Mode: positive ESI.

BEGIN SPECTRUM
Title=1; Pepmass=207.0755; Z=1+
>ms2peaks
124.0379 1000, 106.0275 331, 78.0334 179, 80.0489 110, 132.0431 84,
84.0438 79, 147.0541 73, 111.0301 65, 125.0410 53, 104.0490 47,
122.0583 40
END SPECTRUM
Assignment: Likely formula C10H10N2O3 ([M+H]+, ion C10H11N2O3+). Estimated probability 0.82. It comes off at 36 s.
Peaks: 147.0541: C8H7N2O+ (C2H4O2 lost); 132.0431: C8H6NO+ (C2H5NO2 lost); 124.0379: C6H6NO2+ (C4H5NO lost); 122.0583: C7H8NO+ (C3H3NO2 lost); 106.0275: C6H4NO+; 104.0490: C7H6N+; 84.0438: C4H6NO+; 80.0489: C5H6N+; 78.0334: C5H4N+

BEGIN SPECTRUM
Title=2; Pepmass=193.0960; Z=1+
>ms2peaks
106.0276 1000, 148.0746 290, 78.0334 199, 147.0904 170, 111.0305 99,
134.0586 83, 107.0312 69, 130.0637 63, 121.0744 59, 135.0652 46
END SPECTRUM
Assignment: Likely formula C10H12N2O2 ([M+H]+, ion C10H13N2O2+). Estimated probability 0.99. It comes off at 39 s.
Candidates for C10H12N2O2 [M+H]+, with the chance of each: 3-(4-Formylaminobutyryl)pyridine, O=CNCCCC(=O)c1cccnc1 48%; none of these 52%
Peaks: 148.0746: C9H10NO+ (CH3NO lost); 147.0904: C9H11N2+ (CH2O2 lost); 134.0586: C8H8NO+ (C2H5NO lost); 121.0744: C7H9N2+ (C3H4O2 lost); 106.0276: C6H4NO+ (C4H9NO lost); 78.0334: C5H4N+

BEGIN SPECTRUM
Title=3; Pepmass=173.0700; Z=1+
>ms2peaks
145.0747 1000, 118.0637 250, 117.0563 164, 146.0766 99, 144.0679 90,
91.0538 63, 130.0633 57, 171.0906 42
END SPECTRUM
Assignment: Likely formula C10H8N2O ([M+H]+, ion C10H9N2O+). Estimated probability 0.96. It comes off at 44 s.
Peaks: 145.0747: C9H9N2+ (CO lost); 118.0637: C8H8N+ (C2HNO lost); 117.0563: C8H7N+•; 91.0538: C7H7+ (C3H2N2O lost)

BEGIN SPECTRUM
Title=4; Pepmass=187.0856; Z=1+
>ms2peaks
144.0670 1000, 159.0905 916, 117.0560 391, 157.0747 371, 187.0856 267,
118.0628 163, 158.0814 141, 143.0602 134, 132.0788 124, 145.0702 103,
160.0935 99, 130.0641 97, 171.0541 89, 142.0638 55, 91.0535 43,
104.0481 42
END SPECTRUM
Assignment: Likely formula C11H10N2O ([M+H]+, ion C11H11N2O+). Estimated probability 0.99. It comes off at 50 s.
Candidates for C11H10N2O [M+H]+, with the chance of each: 1-methyl-5-pyridin-3-ylpyrrole-2-carbaldehyde, Cn1c(C=O)ccc1-c1cccnc1 27%; none of these 73%
Peaks: 187.0856: C11H11N2O+ precursor; 171.0541: C10H7N2O+ (CH4 lost); 157.0747: C10H9N2+ (CH2O lost); 143.0602: C9H7N2+ (C2H4O lost); 142.0638: C10H8N+ (CH3NO lost); 117.0560: C8H7N+•; 104.0481: C7H6N+ (C4H5NO lost); 91.0535: C7H7+ (C4H4N2O lost)

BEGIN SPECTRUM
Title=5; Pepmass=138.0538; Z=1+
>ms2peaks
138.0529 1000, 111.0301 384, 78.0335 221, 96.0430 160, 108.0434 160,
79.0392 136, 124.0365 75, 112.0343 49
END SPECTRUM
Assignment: Composition C7H8NO2+; not identified further. Class: Pyridines and derivatives. Estimated probability 1.00. It comes off at 68 s.
Peaks: 138.0529: C7H8NO2+ precursor; 111.0301: C5H5NO2+•; 108.0434: C6H6NO+ (CH2O lost); 96.0430: C5H6NO+ (C2H2O lost); 78.0335: C5H4N+ (C2H4O2 lost)

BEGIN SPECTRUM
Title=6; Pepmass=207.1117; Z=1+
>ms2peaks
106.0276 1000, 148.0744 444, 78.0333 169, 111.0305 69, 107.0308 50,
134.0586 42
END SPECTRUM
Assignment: Likely formula C11H14N2O2 ([M+H]+, ion C11H15N2O2+). Class: Organooxygen compounds. Estimated probability 0.92. It comes off at 76 s.
Candidates for C11H14N2O2 [M+H]+, with the chance of each: N-methyl-N-(4-oxo-4-pyridin-3-ylbutyl)formamide, CN(C=O)CCCC(=O)c1cccnc1 44%; none of these 56%
Peaks: 148.0744: C9H10NO+ (C2H5NO lost); 134.0586: C8H8NO+ (C3H7NO lost); 106.0276: C6H4NO+; 78.0333: C5H4N+

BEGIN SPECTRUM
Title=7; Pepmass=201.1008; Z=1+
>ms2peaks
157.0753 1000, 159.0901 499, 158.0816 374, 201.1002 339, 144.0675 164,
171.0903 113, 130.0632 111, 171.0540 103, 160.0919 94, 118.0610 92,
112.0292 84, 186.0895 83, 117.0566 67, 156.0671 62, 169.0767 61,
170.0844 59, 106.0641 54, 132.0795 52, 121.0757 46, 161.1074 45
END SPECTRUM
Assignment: Likely formula C12H12N2O ([M+H]+, ion C12H13N2O+). Estimated probability 0.90. It comes off at 80 s.
Peaks: 201.1002: C12H13N2O+ precursor; 171.0540: C10H7N2O+ (C2H6 lost); 157.0753: C10H9N2+ (C2H4O lost); 121.0757: C7H9N2+ (C5H4O lost); 106.0641: C7H8N+ (C5H5NO lost)

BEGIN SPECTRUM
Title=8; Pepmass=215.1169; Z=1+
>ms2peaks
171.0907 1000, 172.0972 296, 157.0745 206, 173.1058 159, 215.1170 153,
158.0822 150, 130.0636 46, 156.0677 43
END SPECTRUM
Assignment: Likely formula C13H14N2O ([M+H]+, ion C13H15N2O+). Estimated probability 0.91. It comes off at 106 s.
Peaks: 215.1170: C13H15N2O+ precursor; 172.0972: C11H12N2+•; 158.0822: C10H10N2+•; 157.0745: C10H9N2+ (C3H6O lost)

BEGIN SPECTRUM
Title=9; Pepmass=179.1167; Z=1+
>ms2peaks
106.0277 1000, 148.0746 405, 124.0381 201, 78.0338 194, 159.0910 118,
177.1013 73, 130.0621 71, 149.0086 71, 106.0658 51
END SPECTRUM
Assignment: Composition C10H15N2O+; not identified further. Estimated probability 1.00. It comes off at 119 s.
Peaks: 148.0746: C9H10NO+ (CH5N lost); 106.0277: C6H4NO+ (C4H11N lost); 78.0338: C5H4N+

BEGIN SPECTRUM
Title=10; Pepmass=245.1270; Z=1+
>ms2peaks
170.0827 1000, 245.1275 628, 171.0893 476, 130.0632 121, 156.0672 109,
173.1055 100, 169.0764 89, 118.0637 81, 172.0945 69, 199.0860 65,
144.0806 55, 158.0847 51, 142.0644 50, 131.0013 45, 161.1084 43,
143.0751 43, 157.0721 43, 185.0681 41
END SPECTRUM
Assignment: Composition C14H17N2O2+; not identified further. Estimated probability 0.98. It comes off at 128 s.
Peaks: 245.1275: C14H17N2O2+ precursor; 170.0827: C11H10N2+•; 156.0672: C10H8N2+•; 142.0644: C10H8N+; 118.0637: C8H8N+

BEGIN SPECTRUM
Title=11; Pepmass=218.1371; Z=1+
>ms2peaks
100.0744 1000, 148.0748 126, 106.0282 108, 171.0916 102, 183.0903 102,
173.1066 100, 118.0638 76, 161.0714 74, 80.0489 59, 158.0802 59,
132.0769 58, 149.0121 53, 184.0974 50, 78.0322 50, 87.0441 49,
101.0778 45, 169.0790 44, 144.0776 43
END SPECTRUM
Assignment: Composition C10H20NO4+; not identified further. Estimated probability 0.99. It comes off at 132 s.
Peaks: 158.0802: C7H12NO3+ (C3H8O lost); 148.0748: C9H10NO+ (CH10O3 lost); 118.0638: C8H8N+; 106.0282: C6H4NO+; 100.0744: C5H10NO+; 87.0441: C4H7O2+; 80.0489: C5H6N+; 78.0322: C5H4N+

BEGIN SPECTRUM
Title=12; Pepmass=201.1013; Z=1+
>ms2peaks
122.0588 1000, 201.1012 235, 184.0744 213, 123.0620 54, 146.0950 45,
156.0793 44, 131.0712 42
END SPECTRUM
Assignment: Tentative composition C12H13N2O+. Estimated probability 0.72. It comes off at 168 s.
Peaks: 201.1012: C12H13N2O+ precursor; 184.0744: C12H10NO+ (NH3 lost); 156.0793: C11H10N+ (CH3NO lost); 146.0950: C10H12N+ (C2HNO lost); 122.0588: C7H8NO+ (C5H5N lost)

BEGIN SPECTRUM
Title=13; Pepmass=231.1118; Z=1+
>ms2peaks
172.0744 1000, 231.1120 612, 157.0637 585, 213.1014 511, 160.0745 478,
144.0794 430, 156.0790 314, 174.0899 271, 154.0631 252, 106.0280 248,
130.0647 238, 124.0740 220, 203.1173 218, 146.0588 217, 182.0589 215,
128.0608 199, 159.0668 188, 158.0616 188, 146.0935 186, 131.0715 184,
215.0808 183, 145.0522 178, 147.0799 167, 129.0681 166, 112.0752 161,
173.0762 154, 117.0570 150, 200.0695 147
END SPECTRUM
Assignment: Composition C13H15N2O2+; not identified further. Estimated probability 0.94. It comes off at 173 s.
Peaks: 231.1120: C13H15N2O2+ precursor; 215.0808: C12H11N2O2+ (CH4 lost); 213.1014: C13H13N2O+ (H2O lost); 200.0695: C12H10NO2+ (CH5N lost); 182.0589: C12H8NO+ (CH7NO lost); 174.0899: C11H12NO+ (C2H3NO lost); 172.0744: C11H10NO+ (C2H5NO lost); 160.0745: C10H10NO+ (C3H5NO lost); 157.0637: C11H9O+ (C2H6N2O lost); 156.0790: C11H10N+ (C2H5NO2 lost); 154.0631: C11H8N+ (C2H7NO2 lost); 147.0799: C10H11O+ (C3H4N2O lost); 146.0588: C9H8NO+ (C4H7NO lost); 131.0715: C9H9N+•; 129.0681: C10H9+; 128.0608: C10H8+•; 124.0740: C7H10NO+; 117.0570: C8H7N+•; 112.0752: C6H10NO+; 106.0280: C6H4NO+

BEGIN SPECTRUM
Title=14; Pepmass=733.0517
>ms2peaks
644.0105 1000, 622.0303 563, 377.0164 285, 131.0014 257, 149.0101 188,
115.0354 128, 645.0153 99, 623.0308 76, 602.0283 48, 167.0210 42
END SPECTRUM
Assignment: No confident match or formula. It comes off at 289 s.

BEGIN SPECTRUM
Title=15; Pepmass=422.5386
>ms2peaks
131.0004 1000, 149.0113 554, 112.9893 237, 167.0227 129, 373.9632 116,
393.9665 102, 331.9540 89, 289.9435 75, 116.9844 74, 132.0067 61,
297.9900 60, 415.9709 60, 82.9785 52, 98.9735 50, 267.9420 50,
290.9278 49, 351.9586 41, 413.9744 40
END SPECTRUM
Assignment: No annotation. It comes off at 330 s.

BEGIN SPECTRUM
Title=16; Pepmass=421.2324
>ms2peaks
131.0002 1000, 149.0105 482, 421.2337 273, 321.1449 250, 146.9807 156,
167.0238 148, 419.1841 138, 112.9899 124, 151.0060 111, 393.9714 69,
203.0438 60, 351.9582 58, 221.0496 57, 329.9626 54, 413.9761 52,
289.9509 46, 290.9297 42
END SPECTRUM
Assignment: No annotation. It comes off at 409 s.

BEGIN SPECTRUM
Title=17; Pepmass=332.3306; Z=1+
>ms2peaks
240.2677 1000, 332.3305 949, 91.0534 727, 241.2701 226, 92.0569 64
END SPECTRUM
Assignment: [M]+ of C23H42N: Benzyl-dimethyl-tetradecylammonium, CCCCCCCCCCCCCC[N+](C)(C)Cc1ccccc1, or an isomer much like it. Class: Benzene and substituted derivatives. Estimated probability 0.97. It comes off at 433 s.
Candidates for C23H42N [M]+, with the chance of each: Benzyl-dimethyl-tetradecylammonium, CCCCCCCCCCCCCC[N+](C)(C)Cc1ccccc1 97%; none of these 3%
Peaks: 332.3305: C23H42N+ precursor; 240.2677: C16H34N+ (C7H8 lost); 91.0534: C7H7+

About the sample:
Organism: Mus musculus
Instrument: maXis
Preparation in this study: Standard methanol extraction; Bruker maXis Impact, C18 reversed-phase UHPLC, positive-mode LC-MS/MS, 12 min gradient, 5 uL injection.
Study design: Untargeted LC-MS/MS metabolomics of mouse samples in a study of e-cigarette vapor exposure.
Run details: extract: methanol; method: C18 reversed-phase UHPLC, positive mode, maXis Impact
Title: SEED - - E-cig
Tags: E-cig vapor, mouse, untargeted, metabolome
